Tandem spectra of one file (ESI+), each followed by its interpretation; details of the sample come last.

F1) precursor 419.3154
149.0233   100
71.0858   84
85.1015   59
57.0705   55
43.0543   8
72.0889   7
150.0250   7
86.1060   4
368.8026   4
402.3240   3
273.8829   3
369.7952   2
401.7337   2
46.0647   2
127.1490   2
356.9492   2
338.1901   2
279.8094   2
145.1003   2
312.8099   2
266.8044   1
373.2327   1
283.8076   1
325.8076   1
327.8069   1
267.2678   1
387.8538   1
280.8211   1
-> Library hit: Bis(3,5,5-trimethylhexyl) phthalate; C26H42O4; [M+H]+; CC(CCOC(=O)c1ccccc1C(=O)OCCC(C)CC(C)(C)C)CC(C)(C)C. A positional isomer or stereoisomer could give the same spectrum.
Peaks: m/z 149.0233 C8H5O3+; m/z 85.1015 C6H13+; m/z 71.0858 C5H11+; m/z 57.0705 C4H9+; m/z 43.0543 C3H7+

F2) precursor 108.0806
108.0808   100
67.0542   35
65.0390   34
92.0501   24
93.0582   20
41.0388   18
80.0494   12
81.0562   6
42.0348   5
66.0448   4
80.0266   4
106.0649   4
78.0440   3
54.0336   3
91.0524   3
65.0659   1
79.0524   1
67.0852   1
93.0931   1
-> Level 2: 2,6-Dimethylpyridine | C7H9N | [M+H]+ | Cc1cccc(C)n1.
Peaks: m/z 108.0808 precursor; m/z 92.0501 C6H6N+; m/z 80.0494 C5H6N+; m/z 67.0542 C5H7+; m/z 65.0390 C5H5+; m/z 41.0388 C3H5+

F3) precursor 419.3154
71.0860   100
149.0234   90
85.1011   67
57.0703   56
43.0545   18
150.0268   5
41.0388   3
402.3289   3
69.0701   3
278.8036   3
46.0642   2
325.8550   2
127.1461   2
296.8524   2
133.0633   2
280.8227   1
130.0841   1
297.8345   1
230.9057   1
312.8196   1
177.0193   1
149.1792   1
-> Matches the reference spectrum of Bis(3,5,5-trimethylhexyl) phthalate. Formula C26H42O4, ion [M+H]+, structure CC(CCOC(=O)c1ccccc1C(=O)OCCC(C)CC(C)(C)C)CC(C)(C)C. Isomers are not excluded.
Peaks: m/z 149.0234 C8H5O3+; m/z 85.1011 C6H13+; m/z 71.0860 C5H11+; m/z 57.0703 C4H9+; m/z 43.0545 C3H7+

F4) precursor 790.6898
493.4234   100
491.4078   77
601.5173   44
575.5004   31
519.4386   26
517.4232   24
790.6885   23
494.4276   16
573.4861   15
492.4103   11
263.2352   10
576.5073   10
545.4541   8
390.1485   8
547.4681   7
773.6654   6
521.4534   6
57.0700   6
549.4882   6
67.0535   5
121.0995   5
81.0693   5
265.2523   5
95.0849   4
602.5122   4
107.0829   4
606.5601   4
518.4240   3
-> triacylglycerol; TG 46:3; C49H88O6; [M+NH4]+.
Peaks: m/z 790.6885 precursor; m/z 773.6654 C49H89O6+; m/z 602.5122 C38H68NO4+; m/z 601.5173 C39H69O4+; m/z 573.4861 C37H65O4+; m/z 549.4882 C35H65O4+; m/z 545.4541 C35H61O4+; m/z 519.4386 C33H59O4+; m/z 517.4232 C33H57O4+; m/z 493.4234 C31H57O4+; m/z 491.4078 C31H55O4+; m/z 265.2523 C18H33O+; m/z 95.0849 C7H11+; m/z 81.0693 C6H9+; m/z 67.0535 C5H7+; m/z 57.0700 C4H9+

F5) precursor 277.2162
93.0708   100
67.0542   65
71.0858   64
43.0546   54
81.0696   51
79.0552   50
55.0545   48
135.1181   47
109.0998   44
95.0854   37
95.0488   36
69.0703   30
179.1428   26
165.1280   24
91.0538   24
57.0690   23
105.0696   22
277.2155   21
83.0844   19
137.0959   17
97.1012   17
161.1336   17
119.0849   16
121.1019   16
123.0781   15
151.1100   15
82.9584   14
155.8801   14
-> The ion is C18H29O2+.
Peaks: m/z 277.2155 precursor; m/z 179.1428 C12H19O+; m/z 165.1280 C11H17O+; m/z 137.0959 C9H13O+; m/z 121.1019 C9H13+; m/z 119.0849 C9H11+; m/z 105.0696 C8H9+; m/z 97.1012 C7H13+; m/z 95.0854 C7H11+; m/z 95.0488 C6H7O+; m/z 93.0708 C7H9+; m/z 91.0538 C7H7+; m/z 83.0844 C6H11+; m/z 81.0696 C6H9+; m/z 71.0858 C5H11+; m/z 69.0703 C5H9+; m/z 67.0542 C5H7+; m/z 57.0690 C4H9+; m/z 55.0545 C4H7+; m/z 43.0546 C3H7+

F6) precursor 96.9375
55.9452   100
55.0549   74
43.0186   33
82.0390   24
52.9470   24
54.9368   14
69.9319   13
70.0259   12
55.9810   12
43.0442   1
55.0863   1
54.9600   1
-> Unknown.

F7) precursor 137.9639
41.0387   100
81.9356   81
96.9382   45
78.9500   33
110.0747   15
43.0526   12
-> Unknown.

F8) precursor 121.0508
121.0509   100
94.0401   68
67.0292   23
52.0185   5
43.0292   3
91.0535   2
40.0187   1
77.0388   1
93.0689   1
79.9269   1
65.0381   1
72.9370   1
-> C5H4N4, seen as [M+H]+. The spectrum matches Purine, c1ncc2nc[nH]c2n1 (MSI level 2). Stereochemistry is not determined.
Peaks: m/z 121.0509 precursor; m/z 94.0401 C4H4N3+; m/z 67.0292 C3H3N2+; m/z 52.0185 C3H2N+; m/z 40.0187 C2H2N+

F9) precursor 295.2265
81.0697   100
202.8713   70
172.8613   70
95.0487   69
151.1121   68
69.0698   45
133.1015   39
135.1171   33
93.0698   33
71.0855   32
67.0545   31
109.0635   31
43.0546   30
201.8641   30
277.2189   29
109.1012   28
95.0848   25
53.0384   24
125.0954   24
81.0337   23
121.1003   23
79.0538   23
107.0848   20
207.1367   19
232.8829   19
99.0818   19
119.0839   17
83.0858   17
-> Ion C18H31O3+, likely [M+H]+ of C18H30O3; structure open.
Peaks: m/z 151.1121 C10H15O+; m/z 135.1171 C10H15+; m/z 133.1015 C10H13+; m/z 125.0954 C8H13O+; m/z 121.1003 C9H13+; m/z 109.1012 C8H13+; m/z 107.0848 C8H11+; m/z 95.0848 C7H11+; m/z 95.0487 C6H7O+; m/z 93.0698 C7H9+; m/z 83.0858 C6H11+; m/z 81.0697 C6H9+; m/z 81.0337 C5H5O+; m/z 79.0538 C6H7+; m/z 71.0855 C5H11+; m/z 69.0698 C5H9+; m/z 67.0545 C5H7+; m/z 53.0384 C4H5+; m/z 43.0546 C3H7+

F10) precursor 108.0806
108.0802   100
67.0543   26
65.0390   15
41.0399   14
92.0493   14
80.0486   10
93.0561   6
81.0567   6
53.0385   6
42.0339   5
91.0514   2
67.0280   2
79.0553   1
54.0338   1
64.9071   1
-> Putatively 2,6-Dimethylpyridine (C7H9N, [M+H]+): c1(C)cccc(C)n1.
Peaks: m/z 108.0802 precursor; m/z 92.0493 C6H6N+; m/z 80.0486 C5H6N+; m/z 67.0543 C5H7+; m/z 65.0390 C5H5+; m/z 42.0339 C2H4N+

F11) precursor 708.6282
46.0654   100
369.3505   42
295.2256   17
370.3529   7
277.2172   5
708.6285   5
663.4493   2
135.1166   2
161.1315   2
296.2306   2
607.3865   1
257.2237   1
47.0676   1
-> Unknown.

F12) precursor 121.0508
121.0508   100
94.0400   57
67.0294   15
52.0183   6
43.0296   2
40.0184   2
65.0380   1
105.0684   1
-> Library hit: Purine; C5H4N4; [M+H]+; c1ncc2nc[nH]c2n1.
Peaks: m/z 121.0508 precursor; m/z 94.0400 C4H4N3+; m/z 67.0294 C3H3N2+; m/z 52.0183 C3H2N+; m/z 40.0184 C2H2N+

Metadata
Organism or sample type: Homo sapiens
Mass spectrometer: 6545 Q-TOF LC/MS
Sample metadata: dose: 05 uL injection
Dataset: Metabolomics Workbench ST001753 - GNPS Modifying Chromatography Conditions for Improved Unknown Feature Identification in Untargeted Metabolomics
